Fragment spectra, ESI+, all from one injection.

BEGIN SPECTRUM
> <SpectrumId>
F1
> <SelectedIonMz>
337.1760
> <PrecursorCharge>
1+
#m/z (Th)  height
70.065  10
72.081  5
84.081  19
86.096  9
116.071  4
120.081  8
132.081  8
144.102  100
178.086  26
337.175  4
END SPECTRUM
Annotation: Level 3: related to the [M+H]+ ion of H-Leu-Phe-OH, CC(C)CC(N)C(=O)NC(Cc1ccccc1)C(=O)O, with +C2H2O2 (+58.0055 Da). 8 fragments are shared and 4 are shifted. Ion C17H25N2O5+, neutral C17H24N2O5. The formula is firmer than the structure. Observed at 2.6 min.
Peak formulas, by exact mass: 337.175 = precursor | 178.086 = C10H12NO2+ | 144.102 = C7H14NO2+ | 132.081 = C9H10N+ | 120.081 = C8H10N+ | 116.071 = C5H10NO2+ | 86.096 = C5H12N+ | 84.081 = C5H10N+ | 72.081 = C4H10N+ | 70.065 = C4H8N+

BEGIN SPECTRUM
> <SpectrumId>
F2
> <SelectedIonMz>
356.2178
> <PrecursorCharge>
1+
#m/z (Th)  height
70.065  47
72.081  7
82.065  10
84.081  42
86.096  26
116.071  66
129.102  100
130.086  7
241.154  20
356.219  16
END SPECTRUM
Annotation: Ion C17H30N3O5+, likely [M+H]+ of C17H29N3O5; structure open. Class: Carboxylic acids and derivatives. Estimated probability 0.99. Observed at 2.9 min.
Peak formulas, by exact mass: 356.219 = precursor | 241.154 = C12H21N2O3+ | 130.086 = C6H12NO2+ | 129.102 = C6H13N2O+ | 116.071 = C5H10NO2+ | 86.096 = C5H12N+ | 84.081 = C5H10N+ | 82.065 = C5H8N+ | 72.081 = C4H10N+ | 70.065 = C4H8N+

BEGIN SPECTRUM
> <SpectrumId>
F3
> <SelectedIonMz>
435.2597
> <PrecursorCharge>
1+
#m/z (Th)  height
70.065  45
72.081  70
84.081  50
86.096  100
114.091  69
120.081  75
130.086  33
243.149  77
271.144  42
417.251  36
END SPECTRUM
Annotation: Ion C22H35N4O5+, likely [M+H]+ of C22H34N4O5; structure open. Estimated probability 0.96. Observed at 2.5 min.
Peak formulas, by exact mass: 417.251 = C22H33N4O4+ (H2O lost) | 271.144 = C16H19N2O2+ | 243.149 = C15H19N2O+ | 130.086 = C6H12NO2+ | 120.081 = C8H10N+ | 114.091 = C6H12NO+ | 86.096 = C5H12N+ | 84.081 = C5H10N+ | 72.081 = C4H10N+ | 70.065 = C4H8N+

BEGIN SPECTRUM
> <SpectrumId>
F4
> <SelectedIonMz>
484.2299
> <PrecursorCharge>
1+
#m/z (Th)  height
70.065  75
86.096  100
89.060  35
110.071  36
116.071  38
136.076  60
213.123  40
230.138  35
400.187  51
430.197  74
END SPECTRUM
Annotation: Ion C22H34N3O9+, likely [M+H]+ of C22H33N3O9; structure open. Estimated probability 0.98. Observed at 2.4 min.
Peak formulas, by exact mass: 430.197 = C22H28N3O6+ (3 H2O lost) | 400.187 = C21H26N3O5+ (CH8O4 lost) | 230.138 = C11H20NO4+ | 213.123 = C10H17N2O3+ | 136.076 = C8H10NO+ | 116.071 = C5H10NO2+ | 110.071 = C5H8N3+ | 89.060 = C4H9O2+ | 86.096 = C5H12N+ | 70.065 = C4H8N+

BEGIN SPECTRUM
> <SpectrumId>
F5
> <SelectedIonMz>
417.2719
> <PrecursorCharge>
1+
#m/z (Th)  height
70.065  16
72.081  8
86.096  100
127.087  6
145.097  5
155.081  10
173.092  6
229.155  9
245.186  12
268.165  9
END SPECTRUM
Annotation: Ion C19H37N4O6+, likely [M+H]+ of C19H36N4O6; structure open. Class: Polypeptides. Estimated probability 0.95. Observed at 2.7 min.
Possible structures for C19H36N4O6 [M+H]+ (probability): 0.07 CCC(C)C(NC(=O)C(CC(C)C)NC(=O)C(NC(=O)C(C)N)C(C)O)C(=O)O (in silico) | 0.04 CCC(C)C(NC(=O)C(NC(=O)C(C)N)C(C)O)C(=O)NC(CC(C)C)C(=O)O (in silico) | 0.03 CCC(C)C(NC(=O)C(NC(=O)C(NC(=O)C(C)N)C(C)O)C(C)CC)C(=O)O (in silico) | 0.86 other
Peak formulas, by exact mass: 268.165 = C13H22N3O3+ | 245.186 = C12H25N2O3+ | 229.155 = C11H21N2O3+ | 173.092 = C7H13N2O3+ | 155.081 = C7H11N2O2+ | 145.097 = C6H13N2O2+ | 127.087 = C6H11N2O+ | 86.096 = C5H12N+ | 72.081 = C4H10N+ | 70.065 = C4H8N+

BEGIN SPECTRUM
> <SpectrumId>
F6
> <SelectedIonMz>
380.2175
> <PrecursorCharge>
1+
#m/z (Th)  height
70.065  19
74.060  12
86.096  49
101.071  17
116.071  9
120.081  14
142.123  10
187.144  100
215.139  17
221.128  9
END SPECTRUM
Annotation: Ion C19H30N3O5+, likely [M+H]+ of C19H29N3O5; structure open. Class: Polypeptides. Estimated probability 0.97. Observed at 2.8 min.
Possible structures for C19H29N3O5 [M+H]+ (probability): 0.44 Thr-Ile-Phe, CCC(C)C(NC(=O)C(N)C(C)O)C(=O)NC(Cc1ccccc1)C(=O)O | 0.07 Thr-Leu-Phe, CC(C)CC(NC(=O)C(N)C(C)O)C(=O)NC(Cc1ccccc1)C(=O)O | 0.49 other
Peak formulas, by exact mass: 221.128 = C12H17N2O2+ | 215.139 = C10H19N2O3+ | 187.144 = C9H19N2O2+ | 142.123 = C8H16NO+ | 120.081 = C8H10N+ | 116.071 = C5H10NO2+ | 101.071 = C4H9N2O+ | 86.096 = C5H12N+ | 74.060 = C3H8NO+ | 70.065 = C4H8N+

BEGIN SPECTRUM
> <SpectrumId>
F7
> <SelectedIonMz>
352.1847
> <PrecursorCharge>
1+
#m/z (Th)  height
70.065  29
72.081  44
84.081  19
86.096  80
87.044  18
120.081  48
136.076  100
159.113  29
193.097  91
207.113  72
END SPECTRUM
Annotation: Ion C17H26N3O5+, likely [M+H]+ of C17H25N3O5; structure open. Estimated probability 0.97. Observed at 2.3 min.
Peak formulas, by exact mass: 207.113 = C11H15N2O2+ | 193.097 = C10H13N2O2+ | 159.113 = C7H15N2O2+ | 136.076 = C8H10NO+ | 120.081 = C8H10N+ | 87.044 = C4H7O2+ | 86.096 = C5H12N+ | 84.081 = C5H10N+ | 72.081 = C4H10N+ | 70.065 = C4H8N+

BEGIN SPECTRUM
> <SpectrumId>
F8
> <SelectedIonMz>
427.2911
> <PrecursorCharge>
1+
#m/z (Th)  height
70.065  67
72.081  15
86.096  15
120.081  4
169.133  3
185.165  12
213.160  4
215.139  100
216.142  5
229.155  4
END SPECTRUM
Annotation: Ion C21H39N4O5+, likely [M+H]+ of C21H38N4O5; structure open. Class: Polypeptides. Estimated probability 1.00. Observed at 2.7 min.
Possible structures for C21H38N4O5 [M+H]+ (probability): 0.15 CC(C)CC(NC(=O)C(N)C(C)C)C(=O)N1CCCC1C(=O)NC(C(=O)O)C(C)C | 0.07 CCC(C)C(NC(=O)C(N)C(C)C)C(=O)N1CCCC1C(=O)NC(C(=O)O)C(C)C (in silico) | 0.78 other
Peak formulas, by exact mass: 215.139 = C10H19N2O3+ | 213.160 = C11H21N2O2+ | 185.165 = C10H21N2O+ | 120.081 = C8H10N+ | 86.096 = C5H12N+ | 72.081 = C4H10N+ | 70.065 = C4H8N+

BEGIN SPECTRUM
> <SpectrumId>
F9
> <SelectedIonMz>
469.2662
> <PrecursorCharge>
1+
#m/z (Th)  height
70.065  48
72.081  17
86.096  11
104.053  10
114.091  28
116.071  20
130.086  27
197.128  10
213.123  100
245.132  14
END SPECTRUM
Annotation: Ion C22H37N4O7+, likely [M+H]+ of C22H36N4O7; structure open. Estimated probability 0.91. Observed at 1.9 min.
Peak formulas, by exact mass: 245.132 = C19H17+ | 213.123 = C10H17N2O3+ | 197.128 = C10H17N2O2+ | 130.086 = C6H12NO2+ | 116.071 = C5H10NO2+ | 114.091 = C6H12NO+ | 86.096 = C5H12N+ | 72.081 = C4H10N+ | 70.065 = C4H8N+

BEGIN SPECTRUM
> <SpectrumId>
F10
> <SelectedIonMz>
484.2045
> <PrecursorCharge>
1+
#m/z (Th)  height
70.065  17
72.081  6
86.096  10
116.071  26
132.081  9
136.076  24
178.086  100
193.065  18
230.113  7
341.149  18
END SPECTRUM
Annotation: Ion C25H30N3O7+, likely [M+H]+ of C25H29N3O7; structure open. Class: Carboxylic acids and derivatives. Estimated probability 0.96. Observed at 2.7 min.
Peak formulas, by exact mass: 341.149 = C19H21N2O4+ | 230.113 = C9H16N3O4+ | 193.065 = C14H9O+ | 178.086 = C10H12NO2+ | 136.076 = C8H10NO+ | 132.081 = C9H10N+ | 116.071 = C5H10NO2+ | 86.096 = C5H12N+ | 72.081 = C4H10N+ | 70.065 = C4H8N+

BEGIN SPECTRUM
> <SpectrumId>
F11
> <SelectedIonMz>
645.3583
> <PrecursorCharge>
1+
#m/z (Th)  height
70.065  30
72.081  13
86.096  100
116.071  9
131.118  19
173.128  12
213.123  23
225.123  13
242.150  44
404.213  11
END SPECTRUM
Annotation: Ion C27H49N8O10+, likely [M+H]+ of C27H48N8O10; structure open. Estimated probability 0.93. Observed at 2.3 min.
Peak formulas, by exact mass: 404.213 = C16H30N5O7+ | 242.150 = C11H20N3O3+ | 225.123 = C11H17N2O3+ | 213.123 = C10H17N2O3+ | 173.128 = C8H17N2O2+ | 131.118 = C6H15N2O+ | 116.071 = C5H10NO2+ | 86.096 = C5H12N+ | 72.081 = C4H10N+ | 70.065 = C4H8N+

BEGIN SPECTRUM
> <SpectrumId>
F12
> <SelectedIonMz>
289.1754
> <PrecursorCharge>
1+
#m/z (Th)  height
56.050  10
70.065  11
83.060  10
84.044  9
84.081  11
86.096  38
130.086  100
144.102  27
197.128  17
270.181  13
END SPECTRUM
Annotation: Ion C13H25N2O5+, likely [M+H]+ of C13H24N2O5; structure open. Class: Carboxylic acids and derivatives. Estimated probability 0.97. Observed at 2.5 min.
Peak formulas, by exact mass: 197.128 = C10H17N2O2+ (C3H8O3 lost) | 144.102 = C7H14NO2+ | 130.086 = C6H12NO2+ | 86.096 = C5H12N+ | 84.081 = C5H10N+ | 84.044 = C4H6NO+ | 83.060 = C4H7N2+ | 70.065 = C4H8N+ | 56.050 = C3H6N+

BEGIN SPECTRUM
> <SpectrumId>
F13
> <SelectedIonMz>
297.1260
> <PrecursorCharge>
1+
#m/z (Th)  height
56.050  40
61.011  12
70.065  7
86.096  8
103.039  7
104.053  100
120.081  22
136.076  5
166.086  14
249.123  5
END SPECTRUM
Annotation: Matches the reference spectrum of H-Met-Phe-OH. Formula C14H20N2O3S, ion [M+H]+, structure CSCCC(N)C(=O)NC(Cc1ccccc1)C(=O)O. Belongs to Organic acids and derivatives > Carboxylic acids and derivatives. Observed at 2.2 min.
Peak formulas, by exact mass: 249.123 = C13H17N2O3+ (CH4S lost) | 166.086 = C9H12NO2+ from *NC(Cc1ccccc1)C(=O)O | 120.081 = C8H10N+ phenylalanine immonium | 104.053 = C4H10NS+ from *C(N)CCSC | 86.096 = C5H12N+ | 70.065 = C4H8N+ | 61.011 = C2H5S+ | 56.050 = C3H6N+

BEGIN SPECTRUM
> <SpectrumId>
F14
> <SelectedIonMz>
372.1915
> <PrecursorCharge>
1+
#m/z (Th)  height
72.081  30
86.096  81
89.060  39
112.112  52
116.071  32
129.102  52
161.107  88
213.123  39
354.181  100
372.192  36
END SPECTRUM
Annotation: Ion C20H26N3O4+, likely [M+H]+ of C20H25N3O4; structure open. Estimated probability 0.77. Observed at 3.0 min.
Peak formulas, by exact mass: 372.192 = precursor | 354.181 = C20H24N3O3+ (H2O lost) | 213.123 = C10H17N2O3+ | 161.107 = C10H13N2+ | 129.102 = C6H13N2O+ | 116.071 = C5H10NO2+ | 112.112 = C7H14N+ | 86.096 = C5H12N+ | 72.081 = C4H10N+

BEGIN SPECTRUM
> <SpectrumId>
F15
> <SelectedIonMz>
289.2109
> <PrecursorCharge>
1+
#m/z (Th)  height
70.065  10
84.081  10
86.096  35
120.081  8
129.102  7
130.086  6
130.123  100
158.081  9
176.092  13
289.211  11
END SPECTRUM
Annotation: Best ion formula, uncertain: C14H29N2O4+. Class: Carboxylic acids and derivatives. Estimated probability 0.51. Observed at 2.3 min.
Peak formulas, by exact mass: 289.211 = precursor | 176.092 = C7H14NO4+ | 158.081 = C7H12NO3+ | 130.123 = C7H16NO+ | 130.086 = C6H12NO2+ | 129.102 = C6H13N2O+ | 120.081 = C8H10N+ | 86.096 = C5H12N+ | 84.081 = C5H10N+ | 70.065 = C4H8N+

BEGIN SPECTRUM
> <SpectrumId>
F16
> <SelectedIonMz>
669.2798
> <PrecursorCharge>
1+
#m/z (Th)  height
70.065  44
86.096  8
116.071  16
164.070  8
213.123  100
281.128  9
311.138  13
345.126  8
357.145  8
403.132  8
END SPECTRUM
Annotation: Best formula C36H39F3N2O7 as [M+H]+; not identified further. Observed at 2.8 min.
Peak formulas, by exact mass: 311.138 = C18H19N2O3+ | 281.128 = C17H17N2O2+ | 213.123 = C10H17N2O3+ | 164.070 = C9H10NO2+ | 116.071 = C5H10NO2+ | 86.096 = C5H12N+ | 70.065 = C4H8N+

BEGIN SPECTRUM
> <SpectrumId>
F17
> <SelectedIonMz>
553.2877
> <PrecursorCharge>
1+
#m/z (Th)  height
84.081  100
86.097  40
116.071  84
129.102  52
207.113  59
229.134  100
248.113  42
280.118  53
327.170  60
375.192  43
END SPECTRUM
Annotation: Ion C26H41N4O9+, likely [M+H]+ of C26H40N4O9; structure open. Class: Carboxylic acids and derivatives. Estimated probability 0.94. Observed at 2.0 min.
Possible structures for C26H40N4O9 [M+H]+ (probability): 0.13 NCCCCC(NCC(=O)C(O)C(O)C(O)CO)C(=O)NC(Cc1ccccc1)C(=O)N1CCCC1C(=O)O (in silico) | 0.03 NC(CCCCNCC(=O)C(O)C(O)C(O)CO)C(=O)NC(Cc1ccccc1)C(=O)N1CCCC1C(=O)O (in silico) | 0.84 other
Peak formulas, by exact mass: 375.192 = C20H27N2O5+ | 327.170 = C19H23N2O3+ | 280.118 = C14H18NO5+ | 248.113 = C10H18NO6+ | 229.134 = C14H17N2O+ | 207.113 = C11H15N2O2+ | 129.102 = C6H13N2O+ | 116.071 = C5H10NO2+ | 86.097 = C5H12N+ | 84.081 = C5H10N+

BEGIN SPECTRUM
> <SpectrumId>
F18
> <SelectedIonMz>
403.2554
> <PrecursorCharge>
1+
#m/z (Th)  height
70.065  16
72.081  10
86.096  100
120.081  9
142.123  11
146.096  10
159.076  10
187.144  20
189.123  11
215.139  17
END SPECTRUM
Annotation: Ion C18H35N4O6+, likely [M+H]+ of C18H34N4O6; structure open. Class: Polypeptides. Estimated probability 0.94. Observed at 2.5 min.
Peak formulas, by exact mass: 215.139 = C10H19N2O3+ | 189.123 = C8H17N2O3+ | 187.144 = C9H19N2O2+ | 159.076 = C6H11N2O3+ | 146.096 = C10H12N+ | 142.123 = C8H16NO+ | 120.081 = C8H10N+ | 86.096 = C5H12N+ | 72.081 = C4H10N+ | 70.065 = C4H8N+

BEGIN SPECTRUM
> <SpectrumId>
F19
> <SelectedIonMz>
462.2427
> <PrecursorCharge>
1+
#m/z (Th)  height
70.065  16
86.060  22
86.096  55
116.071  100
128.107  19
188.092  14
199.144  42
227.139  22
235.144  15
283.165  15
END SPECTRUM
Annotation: Ion C20H36N3O9+, likely [M+H]+ of C20H35N3O9; structure open. Class: Carboxylic acids and derivatives. Estimated probability 0.95. Observed at 2.1 min.
Peak formulas, by exact mass: 283.165 = C14H23N2O4+ | 235.144 = C13H19N2O2+ | 227.139 = C11H19N2O3+ | 199.144 = C10H19N2O2+ | 188.092 = C8H14NO4+ | 128.107 = C7H14NO+ | 116.071 = C5H10NO2+ | 86.096 = C5H12N+ | 86.060 = C4H8NO+ | 70.065 = C4H8N+

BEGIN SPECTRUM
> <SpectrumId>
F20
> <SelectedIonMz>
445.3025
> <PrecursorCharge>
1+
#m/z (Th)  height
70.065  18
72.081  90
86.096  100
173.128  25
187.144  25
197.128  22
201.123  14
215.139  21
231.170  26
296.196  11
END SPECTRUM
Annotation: Ion C21H41N4O6+, likely [M+H]+ of C21H40N4O6; structure open. Estimated probability 0.94. Observed at 3.1 min.
Peak formulas, by exact mass: 296.196 = C15H26N3O3+ | 231.170 = C11H23N2O3+ | 215.139 = C10H19N2O3+ | 201.123 = C9H17N2O3+ | 197.128 = C10H17N2O2+ | 187.144 = C9H19N2O2+ | 173.128 = C8H17N2O2+ | 86.096 = C5H12N+ | 72.081 = C4H10N+ | 70.065 = C4H8N+

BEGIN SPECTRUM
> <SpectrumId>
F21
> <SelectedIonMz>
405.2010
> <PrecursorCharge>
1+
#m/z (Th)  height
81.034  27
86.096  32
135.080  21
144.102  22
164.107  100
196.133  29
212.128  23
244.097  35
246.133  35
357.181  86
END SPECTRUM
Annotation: Composition C21H29N2O6+; not identified further. Estimated probability 0.98. Observed at 2.6 min.
Peak formulas, by exact mass: 357.181 = C20H25N2O4+ (CH4O2 lost) | 246.133 = C11H20NO5+ | 244.097 = C14H14NO3+ | 212.128 = C11H18NO3+ | 196.133 = C11H18NO2+ | 164.107 = C10H14NO+ | 144.102 = C7H14NO2+ | 135.080 = C9H11O+ | 86.096 = C5H12N+ | 81.034 = C5H5O+

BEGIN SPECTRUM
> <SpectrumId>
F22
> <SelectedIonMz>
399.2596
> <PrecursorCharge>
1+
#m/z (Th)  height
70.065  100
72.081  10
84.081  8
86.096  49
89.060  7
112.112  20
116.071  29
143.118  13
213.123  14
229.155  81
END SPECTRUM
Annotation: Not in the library, but it fragments like diprotin A (CCC(C)C(N)C(=O)N1CCCC1C(=O)NC(C(=O)O)C(C)CC) offset by +57.0215 = +C2H3NO. (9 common, 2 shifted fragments) So [M+H]+ of C19H34N4O5. The formula is firmer than the structure. Observed at 3.0 min.
Peak formulas, by exact mass: 229.155 = C11H21N2O3+ | 143.118 = C7H15N2O+ | 116.071 = C5H10NO2+ | 86.096 = C5H12N+ | 84.081 = C5H10N+ | 72.081 = C4H10N+ | 70.065 = C4H8N+

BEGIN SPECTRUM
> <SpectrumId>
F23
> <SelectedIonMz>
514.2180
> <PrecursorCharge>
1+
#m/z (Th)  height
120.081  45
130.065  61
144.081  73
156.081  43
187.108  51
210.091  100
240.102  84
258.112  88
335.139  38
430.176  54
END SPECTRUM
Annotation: Ion C26H32N3O8+, likely [M+H]+ of C26H31N3O8; structure open. Class: Carboxylic acids and derivatives. Estimated probability 0.99. Observed at 3.0 min.
Peak formulas, by exact mass: 430.176 = C25H24N3O4+ (CH8O4 lost) | 335.139 = C20H19N2O3+ | 258.112 = C15H16NO3+ | 240.102 = C15H14NO2+ | 210.091 = C14H12NO+ | 187.108 = C8H15N2O3+ | 156.081 = C11H10N+ | 144.081 = C10H10N+ | 130.065 = C9H8N+ | 120.081 = C8H10N+

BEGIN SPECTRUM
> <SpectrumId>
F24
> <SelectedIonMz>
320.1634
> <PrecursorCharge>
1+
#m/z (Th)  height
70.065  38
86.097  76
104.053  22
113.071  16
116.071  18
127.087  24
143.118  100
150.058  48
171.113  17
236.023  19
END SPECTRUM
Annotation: Formula only (level 4): C13H25N3O4S, [M+H]+. Observed at 2.0 min.
Peak formulas, by exact mass: 171.113 = C8H15N2O2+ | 150.058 = C5H12NO2S+ | 143.118 = C7H15N2O+ | 127.087 = C6H11N2O+ | 116.071 = C5H10NO2+ | 113.071 = C5H9N2O+ | 104.053 = C4H10NS+ | 86.097 = C5H12N+ | 70.065 = C4H8N+

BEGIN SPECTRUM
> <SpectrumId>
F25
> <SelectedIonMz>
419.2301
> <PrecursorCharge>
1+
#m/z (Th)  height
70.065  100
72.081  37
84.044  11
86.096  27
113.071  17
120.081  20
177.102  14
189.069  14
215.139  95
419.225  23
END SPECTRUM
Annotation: Ion C21H31N4O5+, likely [M+H]+ of C21H30N4O5; structure open. Class: Polypeptides. Estimated probability 0.95. Observed at 2.9 min.
Possible structures for C21H30N4O5 [M+H]+ (probability): 0.22 CC(C)C(NC(=O)C1CCCN1C(=O)C(Cc1ccccc1)NC(=O)CN)C(=O)O (in silico) | 0.78 other
Peak formulas, by exact mass: 419.225 = precursor | 215.139 = C10H19N2O3+ | 189.069 = C15H9+ | 177.102 = C10H13N2O+ | 120.081 = C8H10N+ | 113.071 = C5H9N2O+ | 86.096 = C5H12N+ | 84.044 = C4H6NO+ | 72.081 = C4H10N+ | 70.065 = C4H8N+

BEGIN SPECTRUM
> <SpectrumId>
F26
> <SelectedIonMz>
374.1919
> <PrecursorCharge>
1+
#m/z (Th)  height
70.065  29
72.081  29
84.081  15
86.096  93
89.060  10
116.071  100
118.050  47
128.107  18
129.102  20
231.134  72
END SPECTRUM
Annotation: Ion C16H28N3O7+, likely [M+H]+ of C16H27N3O7; structure open. Class: Carboxylic acids and derivatives. Estimated probability 1.00. Observed at 2.0 min.
Peak formulas, by exact mass: 231.134 = C10H19N2O4+ | 129.102 = C6H13N2O+ | 128.107 = C7H14NO+ | 118.050 = C4H8NO3+ | 116.071 = C5H10NO2+ | 89.060 = C4H9O2+ | 86.096 = C5H12N+ | 84.081 = C5H10N+ | 72.081 = C4H10N+ | 70.065 = C4H8N+

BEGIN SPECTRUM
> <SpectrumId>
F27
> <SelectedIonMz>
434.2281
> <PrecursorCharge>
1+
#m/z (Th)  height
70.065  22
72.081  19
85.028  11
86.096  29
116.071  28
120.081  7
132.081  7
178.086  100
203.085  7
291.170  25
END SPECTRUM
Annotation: Ion C22H32N3O6+, likely [M+H]+ of C22H31N3O6; structure open. Estimated probability 0.93. Observed at 2.9 min.
Peak formulas, by exact mass: 291.170 = C16H23N2O3+ | 203.085 = C16H11+ | 178.086 = C10H12NO2+ | 132.081 = C9H10N+ | 120.081 = C8H10N+ | 116.071 = C5H10NO2+ | 86.096 = C5H12N+ | 85.028 = C4H5O2+ | 72.081 = C4H10N+ | 70.065 = C4H8N+

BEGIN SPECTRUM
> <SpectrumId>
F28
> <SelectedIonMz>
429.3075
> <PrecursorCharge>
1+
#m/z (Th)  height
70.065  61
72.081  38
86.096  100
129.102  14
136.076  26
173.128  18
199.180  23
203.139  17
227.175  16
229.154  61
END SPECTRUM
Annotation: Ion C21H41N4O5+, likely [M+H]+ of C21H40N4O5; structure open. Estimated probability 0.92. Observed at 3.0 min.
Peak formulas, by exact mass: 229.154 = C11H21N2O3+ | 227.175 = C12H23N2O2+ | 203.139 = C9H19N2O3+ | 199.180 = C11H23N2O+ | 173.128 = C8H17N2O2+ | 136.076 = C8H10NO+ | 129.102 = C6H13N2O+ | 86.096 = C5H12N+ | 72.081 = C4H10N+ | 70.065 = C4H8N+

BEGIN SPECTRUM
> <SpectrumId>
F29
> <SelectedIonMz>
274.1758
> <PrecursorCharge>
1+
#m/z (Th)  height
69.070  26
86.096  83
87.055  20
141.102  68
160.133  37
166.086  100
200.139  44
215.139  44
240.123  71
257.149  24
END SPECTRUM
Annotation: Ion C12H24N3O4+, likely [M+H]+ of C12H23N3O4; structure open. Class: Carboxylic acids and derivatives. Estimated probability 1.00. Observed at 2.5 min.
Possible structures for C12H23N3O4 [M+H]+ (probability): 0.15 CCOC(=O)C(NC(=O)C(N)CC(N)=O)C(C)CC (in silico) | 0.08 CCOC(=O)C(CC(C)C)NC(=O)C(N)CC(N)=O | 0.77 other
Peak formulas, by exact mass: 257.149 = C12H21N2O4+ (NH3 lost) | 215.139 = C10H19N2O3+ (C2H5NO lost) | 200.139 = C9H18N3O2+ (C3H6O2 lost) | 166.086 = C9H12NO2+ | 160.133 = C8H18NO2+ | 141.102 = C7H13N2O+ | 87.055 = C3H7N2O+ | 86.096 = C5H12N+ | 69.070 = C5H9+

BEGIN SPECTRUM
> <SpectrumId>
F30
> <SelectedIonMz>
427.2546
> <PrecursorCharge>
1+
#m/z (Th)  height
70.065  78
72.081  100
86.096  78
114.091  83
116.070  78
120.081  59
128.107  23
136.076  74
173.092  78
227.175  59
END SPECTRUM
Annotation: Ion C20H35N4O6+, likely [M+H]+ of C20H34N4O6; structure open. Class: Polypeptides. Estimated probability 0.98. Observed at 3.0 min.
Peak formulas, by exact mass: 227.175 = C12H23N2O2+ | 173.092 = C7H13N2O3+ | 136.076 = C8H10NO+ | 128.107 = C7H14NO+ | 120.081 = C8H10N+ | 116.070 = C5H10NO2+ | 114.091 = C6H12NO+ | 86.096 = C5H12N+ | 72.081 = C4H10N+ | 70.065 = C4H8N+

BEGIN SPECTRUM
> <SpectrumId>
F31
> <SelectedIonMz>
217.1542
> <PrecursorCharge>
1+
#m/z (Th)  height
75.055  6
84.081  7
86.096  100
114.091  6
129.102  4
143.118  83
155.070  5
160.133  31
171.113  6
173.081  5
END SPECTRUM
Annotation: Level 3: related to the [M+H]+ ion of Gly-Ile, CCC(C)C(NC(=O)CN)C(=O)O, with +C2H4 (+28.0313 Da). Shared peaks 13, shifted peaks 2. Ion C10H21N2O3+, neutral C10H20N2O3. The link is tentative. Observed at 2.6 min.
Peak formulas, by exact mass: 171.113 = C8H15N2O2+ (C2H6O lost) | 160.133 = C8H18NO2+ (C2H3NO lost) | 143.118 = C7H15N2O+ (C3H6O2 lost) | 129.102 = C6H13N2O+ (C4H8O2 lost) | 114.091 = C6H12NO+ | 86.096 = C5H12N+ | 84.081 = C5H10N+ | 75.055 = C2H7N2O+

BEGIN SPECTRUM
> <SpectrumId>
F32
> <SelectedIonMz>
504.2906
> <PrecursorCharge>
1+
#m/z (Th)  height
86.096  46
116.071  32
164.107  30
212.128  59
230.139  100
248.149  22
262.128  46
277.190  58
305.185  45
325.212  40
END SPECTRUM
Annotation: Ion C23H42N3O9+, likely [M+H]+ of C23H41N3O9; structure open. Class: Carboxylic acids and derivatives. Estimated probability 0.98. Observed at 2.3 min.
Peak formulas, by exact mass: 325.212 = C17H29N2O4+ | 277.190 = C16H25N2O2+ | 262.128 = C11H20NO6+ | 248.149 = C11H22NO5+ | 230.139 = C11H20NO4+ | 212.128 = C11H18NO3+ | 164.107 = C10H14NO+ | 116.071 = C5H10NO2+ | 86.096 = C5H12N+

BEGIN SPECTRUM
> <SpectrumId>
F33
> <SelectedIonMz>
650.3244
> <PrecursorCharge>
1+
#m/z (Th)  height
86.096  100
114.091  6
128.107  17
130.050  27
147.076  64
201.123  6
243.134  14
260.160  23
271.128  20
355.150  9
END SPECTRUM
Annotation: Ion C27H48N5O13+, likely [M+H]+ of C27H47N5O13; structure open. Class: Carboxylic acids and derivatives. Estimated probability 0.97. Observed at 2.8 min.
Peak formulas, by exact mass: 355.150 = C16H23N2O7+ | 271.128 = C12H19N2O5+ | 260.160 = C11H22N3O4+ | 243.134 = C11H19N2O4+ | 201.123 = C9H17N2O3+ | 147.076 = C5H11N2O3+ | 130.050 = C5H8NO3+ | 128.107 = C7H14NO+ | 114.091 = C6H12NO+ | 86.096 = C5H12N+

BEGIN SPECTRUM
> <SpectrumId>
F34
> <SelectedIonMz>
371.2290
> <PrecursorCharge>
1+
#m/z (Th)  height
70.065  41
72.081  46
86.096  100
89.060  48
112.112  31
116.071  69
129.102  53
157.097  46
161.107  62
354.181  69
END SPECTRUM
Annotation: Ion C17H31N4O5+, likely [M+H]+ of C17H30N4O5; structure open. Estimated probability 0.95. Observed at 3.0 min.
Peak formulas, by exact mass: 161.107 = C10H13N2+ | 157.097 = C7H13N2O2+ | 129.102 = C6H13N2O+ | 116.071 = C5H10NO2+ | 112.112 = C7H14N+ | 86.096 = C5H12N+ | 72.081 = C4H10N+ | 70.065 = C4H8N+

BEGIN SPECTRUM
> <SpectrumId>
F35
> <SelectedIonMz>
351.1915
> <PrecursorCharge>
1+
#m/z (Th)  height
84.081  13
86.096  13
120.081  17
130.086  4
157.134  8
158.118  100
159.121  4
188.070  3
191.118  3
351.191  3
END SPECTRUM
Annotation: Ion C18H27N2O5+, likely [M+H]+ of C18H26N2O5; structure open. Estimated probability 0.95. Observed at 3.1 min.
Possible structures for C18H26N2O5 [M+H]+ (probability): 0.15 CCC(C)C(NC(=O)C(C)O)C(=O)NC(Cc1ccccc1)C(=O)O (in silico) | 0.03 CC(C)CC(NC(=O)C(C)O)C(=O)NC(Cc1ccccc1)C(=O)O (in silico) | 0.82 other
Peak formulas, by exact mass: 351.191 = precursor | 158.118 = C8H16NO2+ | 157.134 = C8H17N2O+ | 120.081 = C8H10N+ | 86.096 = C5H12N+ | 84.081 = C5H10N+

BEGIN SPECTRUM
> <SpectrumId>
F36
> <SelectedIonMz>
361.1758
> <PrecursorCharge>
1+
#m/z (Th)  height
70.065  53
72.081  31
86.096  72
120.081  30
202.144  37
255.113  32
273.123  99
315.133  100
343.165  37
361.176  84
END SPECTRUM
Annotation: Ion C19H25N2O5+, likely [M+H]+ of C19H24N2O5; structure open. Estimated probability 0.78. Observed at 3.0 min.
Peak formulas, by exact mass: 361.176 = precursor | 343.165 = C19H23N2O4+ (H2O lost) | 315.133 = C17H19N2O4+ (C2H6O lost) | 273.123 = C15H17N2O3+ (C4H8O2 lost) | 255.113 = C15H15N2O2+ | 202.144 = C10H20NO3+ | 120.081 = C8H10N+ | 86.096 = C5H12N+ | 72.081 = C4H10N+ | 70.065 = C4H8N+

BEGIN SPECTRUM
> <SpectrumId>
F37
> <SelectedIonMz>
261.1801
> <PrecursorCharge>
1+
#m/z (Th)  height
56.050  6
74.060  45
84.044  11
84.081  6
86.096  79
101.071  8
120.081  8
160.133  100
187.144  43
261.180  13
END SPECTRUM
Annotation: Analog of Thr-Ile (CCC(C)C(NC(=O)C(N)C(C)O)C(=O)O); mass difference +28.0313, +C2H4. (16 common, 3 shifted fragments) That gives C12H24N2O4 ([M+H]+). The link is tentative. Observed at 2.7 min.
Peak formulas, by exact mass: 261.180 = precursor | 187.144 = C9H19N2O2+ (C3H6O2 lost) | 160.133 = C8H18NO2+ | 120.081 = C8H10N+ | 101.071 = C4H9N2O+ | 86.096 = C5H12N+ | 84.081 = C5H10N+ | 84.044 = C4H6NO+ | 74.060 = C3H8NO+ | 56.050 = C3H6N+

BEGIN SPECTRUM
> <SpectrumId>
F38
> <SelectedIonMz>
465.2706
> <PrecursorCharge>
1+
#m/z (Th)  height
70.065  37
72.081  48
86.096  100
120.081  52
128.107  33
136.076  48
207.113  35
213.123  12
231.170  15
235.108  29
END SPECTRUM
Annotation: Ion C23H37N4O6+, likely [M+H]+ of C23H36N4O6; structure open. Estimated probability 0.93. Observed at 2.9 min.
Peak formulas, by exact mass: 235.108 = C12H15N2O3+ | 231.170 = C11H23N2O3+ | 213.123 = C10H17N2O3+ | 207.113 = C11H15N2O2+ | 136.076 = C8H10NO+ | 128.107 = C7H14NO+ | 120.081 = C8H10N+ | 86.096 = C5H12N+ | 72.081 = C4H10N+ | 70.065 = C4H8N+

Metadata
Sample origin: Homo sapiens
Acquired on: Q Exactive
Study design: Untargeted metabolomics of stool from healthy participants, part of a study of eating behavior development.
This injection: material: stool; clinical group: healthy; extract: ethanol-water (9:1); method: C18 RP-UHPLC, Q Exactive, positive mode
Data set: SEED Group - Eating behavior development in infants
